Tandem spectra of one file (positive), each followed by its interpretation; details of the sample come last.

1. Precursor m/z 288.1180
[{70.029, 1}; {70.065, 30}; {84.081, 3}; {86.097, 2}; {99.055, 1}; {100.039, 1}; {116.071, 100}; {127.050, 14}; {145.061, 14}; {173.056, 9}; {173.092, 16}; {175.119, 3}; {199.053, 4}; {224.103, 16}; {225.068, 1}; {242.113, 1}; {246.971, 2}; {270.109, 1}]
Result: C11H18N3O6+; most likely C11H17N3O6 as [M+H]+. No structure assigned. Estimated probability 1.00. It comes off at 1.6 min.
Annotated peaks: 70.065 = C4H8N+; 116.071 = C5H10NO2+; 127.050 = C5H7N2O2+; 145.061 = C5H9N2O3+; 173.056 = C6H9N2O4+; 173.092 = C7H13N2O3+; 224.103 = C10H14N3O3+ (CH2O2 + H2O lost)
Candidates for C11H17N3O6 [M+H]+, with the chance of each: Asp-Gly-Pro, NC(CC(=O)O)C(=O)NCC(=O)N1CCCC1C(=O)O (0.27); NC(CC(=O)NCC(=O)N1CCCC1C(=O)O)C(=O)O (in silico) (0.09); other (0.64)

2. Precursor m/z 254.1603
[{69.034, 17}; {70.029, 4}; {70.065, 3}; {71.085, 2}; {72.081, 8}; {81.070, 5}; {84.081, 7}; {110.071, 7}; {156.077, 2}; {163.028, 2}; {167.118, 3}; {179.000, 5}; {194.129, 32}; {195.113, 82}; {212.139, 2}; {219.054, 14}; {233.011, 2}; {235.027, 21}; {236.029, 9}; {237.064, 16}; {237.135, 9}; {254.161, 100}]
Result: C11H20N5O2+; most likely C11H19N5O2 as [M+H]+. No structure assigned. Estimated probability 0.92. It comes off at 1.9 min.
Annotated peaks: 69.034 = C4H5O+; 70.029 = C3H4NO+; 72.081 = C4H10N+; 81.070 = C6H9+; 84.081 = C5H10N+; 110.071 = C5H8N3+; 194.129 = C10H16N3O+ (CH4N2O lost); 195.113 = C10H15N2O2+ (CH5N3 lost); 237.135 = C11H17N4O2+ (NH3 lost); 254.161 = precursor
Candidates for C11H19N5O2 [M+H]+, with the chance of each: Verpacamide A, NC(N)=NCCCC1NC(=O)C2CCCN2C1=O (0.28); other (0.72)

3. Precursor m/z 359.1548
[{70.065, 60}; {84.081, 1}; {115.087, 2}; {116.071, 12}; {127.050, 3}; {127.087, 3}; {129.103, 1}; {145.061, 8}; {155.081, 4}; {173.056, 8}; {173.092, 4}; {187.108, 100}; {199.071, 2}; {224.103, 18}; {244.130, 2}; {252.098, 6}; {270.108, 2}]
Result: C14H23N4O7+; most likely C14H22N4O7 as [M+H]+. No structure assigned. Class: Polypeptides. Estimated probability 1.00. It comes off at 1.8 min.
Annotated peaks: 70.065 = C4H8N+; 116.071 = C5H10NO2+; 145.061 = C5H9N2O3+; 155.081 = C7H11N2O2+; 173.056 = C6H9N2O4+; 173.092 = C7H13N2O3+; 187.108 = C8H15N2O3+; 224.103 = C10H14N3O3+; 252.098 = C11H14N3O4+
Candidates for C14H22N4O7 [M+H]+, with the chance of each: CC(NC(=O)C1CCCN1C(=O)CNC(=O)C(N)CC(=O)O)C(=O)O (in silico) (0.20); other (0.80)

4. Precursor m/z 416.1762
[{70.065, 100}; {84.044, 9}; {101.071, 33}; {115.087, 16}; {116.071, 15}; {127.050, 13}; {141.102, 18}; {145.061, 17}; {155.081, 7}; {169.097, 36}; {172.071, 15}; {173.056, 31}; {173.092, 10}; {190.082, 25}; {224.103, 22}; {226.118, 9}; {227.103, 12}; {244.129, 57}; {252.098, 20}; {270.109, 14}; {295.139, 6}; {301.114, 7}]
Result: C16H26N5O8+; most likely C16H25N5O8 as [M+H]+. No structure assigned. Estimated probability 0.99. It comes off at 1.7 min.
Annotated peaks: 70.065 = C4H8N+; 84.044 = C4H6NO+; 101.071 = C4H9N2O+; 115.087 = C5H11N2O+; 116.071 = C5H10NO2+; 127.050 = C5H7N2O2+; 141.102 = C7H13N2O+; 145.061 = C5H9N2O3+; 155.081 = C7H11N2O2+; 169.097 = C8H13N2O2+; 172.071 = C6H10N3O3+; 173.056 = C6H9N2O4+; 173.092 = C7H13N2O3+; 190.082 = C6H12N3O4+; 224.103 = C10H14N3O3+; 226.118 = C10H16N3O3+; 227.103 = C10H15N2O4+; 244.129 = C10H18N3O4+; 252.098 = C11H14N3O4+; 270.109 = C11H16N3O5+; 301.114 = C11H17N4O6+
Candidates for C16H25N5O8 [M+H]+, with the chance of each: CC(NC(=O)C1CCCN1C(=O)CNC(=O)C(N)CC(=O)O)C(=O)NCC(=O)O (in silico) (0.17); other (0.83)

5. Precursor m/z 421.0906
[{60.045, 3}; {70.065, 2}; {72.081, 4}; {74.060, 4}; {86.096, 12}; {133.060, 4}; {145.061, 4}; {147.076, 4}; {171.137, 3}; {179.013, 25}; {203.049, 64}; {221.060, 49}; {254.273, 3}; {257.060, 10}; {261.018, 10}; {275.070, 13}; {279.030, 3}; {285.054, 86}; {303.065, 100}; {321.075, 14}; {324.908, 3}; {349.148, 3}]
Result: Unassigned. It comes off at 1.4 min.

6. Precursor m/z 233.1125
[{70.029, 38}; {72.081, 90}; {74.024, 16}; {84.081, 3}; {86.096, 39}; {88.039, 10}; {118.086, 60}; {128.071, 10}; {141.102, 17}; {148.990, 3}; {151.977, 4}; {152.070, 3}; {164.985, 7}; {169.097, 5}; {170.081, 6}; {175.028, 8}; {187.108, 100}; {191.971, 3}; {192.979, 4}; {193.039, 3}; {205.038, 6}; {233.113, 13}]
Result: C9H17N2O5+; most likely C9H16N2O5 as [M+H]+. No structure assigned. Estimated probability 0.97. It comes off at 1.6 min.
Annotated peaks: 70.029 = C3H4NO+; 72.081 = C4H10N+; 74.024 = C2H4NO2+; 86.096 = C5H12N+; 88.039 = C3H6NO2+; 118.086 = C5H12NO2+; 128.071 = C6H10NO2+; 141.102 = C7H13N2O+ (C2H4O4 lost); 169.097 = C8H13N2O2+ (CH2O2 + H2O lost); 170.081 = C8H12NO3+ (CH5NO2 lost); 187.108 = C8H15N2O3+ (CH2O2 lost); 233.113 = precursor
Candidates for C9H16N2O5 [M+H]+, with the chance of each: CC(C)C(NC(=O)CC(N)C(=O)O)C(=O)O (0.46); Aspartyl-Valine, CC(C)C(NC(=O)C(N)CC(=O)O)C(=O)O (0.17); other (0.37)

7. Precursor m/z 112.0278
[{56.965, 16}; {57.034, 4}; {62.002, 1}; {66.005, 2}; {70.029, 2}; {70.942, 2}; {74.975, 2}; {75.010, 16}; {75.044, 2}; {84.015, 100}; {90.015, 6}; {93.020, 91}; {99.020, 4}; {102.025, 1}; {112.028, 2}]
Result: Not annotated. It comes off at 1.5 min.

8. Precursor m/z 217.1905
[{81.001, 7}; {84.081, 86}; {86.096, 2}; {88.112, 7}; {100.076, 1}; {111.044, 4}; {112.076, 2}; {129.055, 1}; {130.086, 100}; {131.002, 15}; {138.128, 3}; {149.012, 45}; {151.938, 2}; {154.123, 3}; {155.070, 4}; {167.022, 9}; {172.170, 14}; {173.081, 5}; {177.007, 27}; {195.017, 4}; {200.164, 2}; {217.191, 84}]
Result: C11H25N2O2+; most likely C11H24N2O2 as [M+H]+. No structure assigned. Class: Carboxylic acids and derivatives. Estimated probability 0.97. It comes off at 2.0 min.
Annotated peaks: 84.081 = C5H10N+; 88.112 = C5H14N+; 130.086 = C6H12NO2+ (C5H13N lost); 172.170 = C10H22NO+ (CH3NO lost); 217.191 = precursor
Candidates for C11H24N2O2 [M+H]+, with the chance of each: CCCC(C)NC(CCCCN)C(=O)O (0.28); 2-amino-6-(pentan-2-ylamino)hexanoic acid, CCCC(C)NCCCCC(N)C(=O)O (0.20); other (0.52)

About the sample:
Sample origin: Ursus thibetanus
Acquired on: Q Exactive
Sample metadata: material: feces; method: LC-MS/MS, Q Exactive, DDA; extract: 50% methanol
Data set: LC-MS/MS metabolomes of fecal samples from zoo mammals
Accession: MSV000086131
